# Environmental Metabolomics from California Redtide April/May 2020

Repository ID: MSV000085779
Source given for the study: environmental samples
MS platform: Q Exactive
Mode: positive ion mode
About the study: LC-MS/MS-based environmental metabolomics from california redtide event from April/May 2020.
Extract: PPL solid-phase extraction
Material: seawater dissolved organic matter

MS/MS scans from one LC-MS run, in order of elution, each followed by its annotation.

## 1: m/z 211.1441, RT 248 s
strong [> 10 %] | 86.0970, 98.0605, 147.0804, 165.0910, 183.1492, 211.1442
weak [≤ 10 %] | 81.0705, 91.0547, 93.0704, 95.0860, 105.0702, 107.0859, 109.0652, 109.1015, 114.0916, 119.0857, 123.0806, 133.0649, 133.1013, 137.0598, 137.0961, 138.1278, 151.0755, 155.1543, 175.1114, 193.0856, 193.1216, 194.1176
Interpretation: Ion formula C11H19N2O2+; adduct and structure open. May be an in-source fragment.

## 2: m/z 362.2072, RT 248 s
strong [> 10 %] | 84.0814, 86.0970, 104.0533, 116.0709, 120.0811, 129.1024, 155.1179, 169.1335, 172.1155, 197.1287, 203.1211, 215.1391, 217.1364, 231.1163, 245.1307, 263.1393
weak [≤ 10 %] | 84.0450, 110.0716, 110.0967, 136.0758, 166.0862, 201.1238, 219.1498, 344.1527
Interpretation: Likely formula C19H27N3O4 ([M+H]+, ion C19H28N3O4+).
Candidates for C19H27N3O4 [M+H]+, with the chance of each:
- Val-Pro-Phe, CC(C)C(N)C(=O)N1CCCC1C(=O)NC(Cc1ccccc1)C(=O)O 0.49
- Val-Phe-Pro, CC(C)C(N)C(=O)NC(Cc1ccccc1)C(=O)N1CCCC1C(=O)O 0.04
- Phe-Pro-Val, CC(C)C(NC(=O)C1CCCN1C(=O)C(N)Cc1ccccc1)C(=O)O 0.04
- not listed 0.43

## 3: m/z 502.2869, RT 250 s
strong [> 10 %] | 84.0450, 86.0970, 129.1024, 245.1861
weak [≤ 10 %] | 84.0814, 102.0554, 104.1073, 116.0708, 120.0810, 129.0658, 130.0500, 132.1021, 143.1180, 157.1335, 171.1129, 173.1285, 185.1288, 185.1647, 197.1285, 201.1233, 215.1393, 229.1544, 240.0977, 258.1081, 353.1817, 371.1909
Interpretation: Likely formula C22H39N5O8 ([M+H]+, ion C22H40N5O8+).

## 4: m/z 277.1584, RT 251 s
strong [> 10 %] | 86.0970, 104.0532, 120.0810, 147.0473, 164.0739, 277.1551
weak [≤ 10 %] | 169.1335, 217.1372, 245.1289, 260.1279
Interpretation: Likely formula C12H24N2O3S ([M+H]+, ion C12H25N2O3S+). Class: Carboxylic acids and derivatives.
Candidates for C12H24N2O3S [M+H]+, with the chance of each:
- COC(=O)C(CCSC)NC(=O)C(N)CC(C)C (in silico) 0.12
- not listed 0.88

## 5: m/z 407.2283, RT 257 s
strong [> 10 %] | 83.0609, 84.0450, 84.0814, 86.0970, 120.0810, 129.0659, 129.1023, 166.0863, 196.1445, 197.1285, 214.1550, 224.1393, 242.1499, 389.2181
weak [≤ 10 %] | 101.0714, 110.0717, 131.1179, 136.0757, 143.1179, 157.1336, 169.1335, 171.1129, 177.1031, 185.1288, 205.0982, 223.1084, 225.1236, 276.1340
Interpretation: Likely formula C20H30N4O5 ([M+H]+, ion C20H31N4O5+).
Candidates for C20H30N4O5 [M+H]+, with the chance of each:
- Gln-Leu-Phe, CC(C)CC(NC(=O)C(N)CCC(N)=O)C(=O)NC(Cc1ccccc1)C(=O)O 0.43
- Gln-Ile-Phe, CCC(C)C(NC(=O)C(N)CCC(N)=O)C(=O)NC(Cc1ccccc1)C(=O)O 0.12
- not listed 0.45

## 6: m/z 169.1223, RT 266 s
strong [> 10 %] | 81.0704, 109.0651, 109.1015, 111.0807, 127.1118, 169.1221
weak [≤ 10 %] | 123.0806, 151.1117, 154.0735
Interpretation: Ion formula C10H17O2+; adduct and structure open.

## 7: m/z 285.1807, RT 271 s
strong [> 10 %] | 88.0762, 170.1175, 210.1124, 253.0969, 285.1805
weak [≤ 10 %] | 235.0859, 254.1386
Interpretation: Tentative composition C14H25N2O4+.

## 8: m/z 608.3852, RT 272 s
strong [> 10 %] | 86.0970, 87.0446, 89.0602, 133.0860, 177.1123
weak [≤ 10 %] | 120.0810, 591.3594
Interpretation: Ion formula C26H58NO14+; adduct and structure open. Class: Organooxygen compounds.

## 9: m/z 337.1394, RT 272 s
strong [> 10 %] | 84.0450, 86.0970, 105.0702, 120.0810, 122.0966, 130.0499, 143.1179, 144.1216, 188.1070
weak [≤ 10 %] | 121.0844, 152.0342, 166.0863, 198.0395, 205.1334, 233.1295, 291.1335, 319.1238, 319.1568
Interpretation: Likely formula C16H20N2O6 ([M+H]+, ion C16H21N2O6+). Class: Carboxylic acids and derivatives.
Candidates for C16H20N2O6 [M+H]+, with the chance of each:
- O=C(O)CC(=O)NC(CCC(=O)NCCc1ccccc1)C(=O)O (in silico) 0.12
- not listed 0.88

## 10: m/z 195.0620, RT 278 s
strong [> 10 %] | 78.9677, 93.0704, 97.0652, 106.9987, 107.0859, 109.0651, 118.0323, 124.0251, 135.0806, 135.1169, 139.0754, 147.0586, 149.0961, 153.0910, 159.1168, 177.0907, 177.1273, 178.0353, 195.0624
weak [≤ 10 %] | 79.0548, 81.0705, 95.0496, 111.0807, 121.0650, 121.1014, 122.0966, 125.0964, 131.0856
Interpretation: Likely formula C6H14N2OS2 ([M+H]+, ion C6H15N2OS2+). Class: Carboxylic acids and derivatives.
Candidates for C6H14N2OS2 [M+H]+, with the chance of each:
- CSSCCNC(=O)CCN (in silico) 0.21
- not listed 0.79

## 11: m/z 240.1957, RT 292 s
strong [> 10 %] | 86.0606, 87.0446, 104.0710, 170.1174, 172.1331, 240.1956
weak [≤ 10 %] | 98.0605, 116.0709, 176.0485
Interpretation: Likely formula C14H25NO2 ([M+H]+, ion C14H26NO2+).
Candidates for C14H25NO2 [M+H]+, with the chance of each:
- CC(C)=CCN(CC=C(C)C)CCCC(=O)O (in silico) 0.11
- not listed 0.89

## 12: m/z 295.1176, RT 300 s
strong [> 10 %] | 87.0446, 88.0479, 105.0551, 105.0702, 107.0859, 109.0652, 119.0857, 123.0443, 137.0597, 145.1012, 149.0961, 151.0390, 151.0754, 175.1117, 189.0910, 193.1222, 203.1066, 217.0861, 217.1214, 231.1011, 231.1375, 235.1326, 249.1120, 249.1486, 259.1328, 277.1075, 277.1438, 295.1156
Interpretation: Likely formula C15H18O6 ([M+H]+, ion C15H19O6+).

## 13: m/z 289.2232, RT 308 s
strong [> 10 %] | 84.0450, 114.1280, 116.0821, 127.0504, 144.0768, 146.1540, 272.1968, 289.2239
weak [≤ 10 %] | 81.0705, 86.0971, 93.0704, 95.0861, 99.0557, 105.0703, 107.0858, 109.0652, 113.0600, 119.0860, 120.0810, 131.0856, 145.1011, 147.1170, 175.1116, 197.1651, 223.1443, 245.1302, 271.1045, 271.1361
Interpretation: Level 4: C13H28N4O3 | [M+H]+.

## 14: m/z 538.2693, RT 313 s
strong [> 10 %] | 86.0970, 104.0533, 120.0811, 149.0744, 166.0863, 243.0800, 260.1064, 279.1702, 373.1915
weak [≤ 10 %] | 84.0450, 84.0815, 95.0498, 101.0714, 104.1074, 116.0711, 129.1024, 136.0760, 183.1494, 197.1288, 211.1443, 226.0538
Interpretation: Likely formula C25H39N5O6S ([M+H]+, ion C25H40N5O6S+). Class: Polypeptides.

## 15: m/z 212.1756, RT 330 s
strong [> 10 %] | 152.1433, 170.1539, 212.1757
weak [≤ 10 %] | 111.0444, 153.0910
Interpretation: Likely formula C11H21N3O ([M+H]+, ion C11H22N3O+).

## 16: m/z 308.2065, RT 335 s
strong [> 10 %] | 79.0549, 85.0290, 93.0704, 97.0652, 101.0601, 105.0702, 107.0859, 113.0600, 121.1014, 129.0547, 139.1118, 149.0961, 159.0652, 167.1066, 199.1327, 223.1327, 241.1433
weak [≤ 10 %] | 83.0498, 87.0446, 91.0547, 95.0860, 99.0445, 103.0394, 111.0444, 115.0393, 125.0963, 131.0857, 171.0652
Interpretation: Likely formula C14H26O6 ([M+NH4]+, ion C14H30NO6+).

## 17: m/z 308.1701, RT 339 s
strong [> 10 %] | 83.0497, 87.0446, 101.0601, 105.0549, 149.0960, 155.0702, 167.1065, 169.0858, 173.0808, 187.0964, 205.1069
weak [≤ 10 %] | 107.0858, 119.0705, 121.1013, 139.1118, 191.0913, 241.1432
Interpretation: Likely formula C13H22O7 ([M+NH4]+, ion C13H26NO7+).
Candidates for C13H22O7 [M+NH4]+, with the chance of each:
- COC(=O)CC(C)OC(=O)CC(C)OC(=O)CC(C)O 0.12
- 3-[3-(4-hydroxybutanoyloxy)pentanoyloxy]butanoic acid, CCC(CC(=O)OC(C)CC(=O)O)OC(=O)CCCO 0.04
- not listed 0.84

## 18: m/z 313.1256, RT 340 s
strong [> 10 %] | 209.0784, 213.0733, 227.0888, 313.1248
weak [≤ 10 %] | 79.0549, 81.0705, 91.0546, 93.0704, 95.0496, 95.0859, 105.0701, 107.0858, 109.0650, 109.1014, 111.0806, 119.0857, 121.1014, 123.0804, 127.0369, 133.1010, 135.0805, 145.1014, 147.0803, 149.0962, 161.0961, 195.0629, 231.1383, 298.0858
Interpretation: Likely formula C13H22O7 ([M+Na]+, ion C13H22NaO7+).

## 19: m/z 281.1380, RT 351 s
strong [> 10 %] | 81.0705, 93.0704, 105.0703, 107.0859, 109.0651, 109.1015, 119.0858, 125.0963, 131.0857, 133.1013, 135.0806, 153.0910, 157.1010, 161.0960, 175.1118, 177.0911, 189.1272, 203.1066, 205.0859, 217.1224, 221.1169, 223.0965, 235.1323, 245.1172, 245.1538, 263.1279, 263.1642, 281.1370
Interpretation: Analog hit: Dihydroartemisinin | CC1CCC2C(C)C(O)OC3OC4(C)CCC1C32OO4 | [M+H-2H2O]+ | delta +31.9898 | +O2. (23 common, 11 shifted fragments) That gives C15H21O5+. Treat the relationship as a lead only.

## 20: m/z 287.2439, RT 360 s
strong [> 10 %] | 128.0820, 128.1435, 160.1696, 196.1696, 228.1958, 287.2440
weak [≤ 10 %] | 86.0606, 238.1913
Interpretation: Likely formula C14H30N4O2 ([M+H]+, ion C14H31N4O2+).

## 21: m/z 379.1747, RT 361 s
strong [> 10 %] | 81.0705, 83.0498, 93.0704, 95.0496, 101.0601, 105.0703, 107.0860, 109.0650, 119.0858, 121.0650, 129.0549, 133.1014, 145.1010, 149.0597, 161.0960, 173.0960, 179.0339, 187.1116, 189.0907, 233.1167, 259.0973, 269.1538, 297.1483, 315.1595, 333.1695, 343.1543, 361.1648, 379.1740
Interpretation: Level 4: C20H27O7+.

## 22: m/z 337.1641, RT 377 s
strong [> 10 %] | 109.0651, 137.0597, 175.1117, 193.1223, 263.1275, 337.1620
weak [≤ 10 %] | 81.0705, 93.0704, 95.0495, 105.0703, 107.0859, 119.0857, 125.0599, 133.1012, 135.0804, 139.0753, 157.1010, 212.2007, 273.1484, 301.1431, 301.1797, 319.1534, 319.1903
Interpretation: Likely formula C18H24O6 ([M+H]+, ion C18H25O6+).
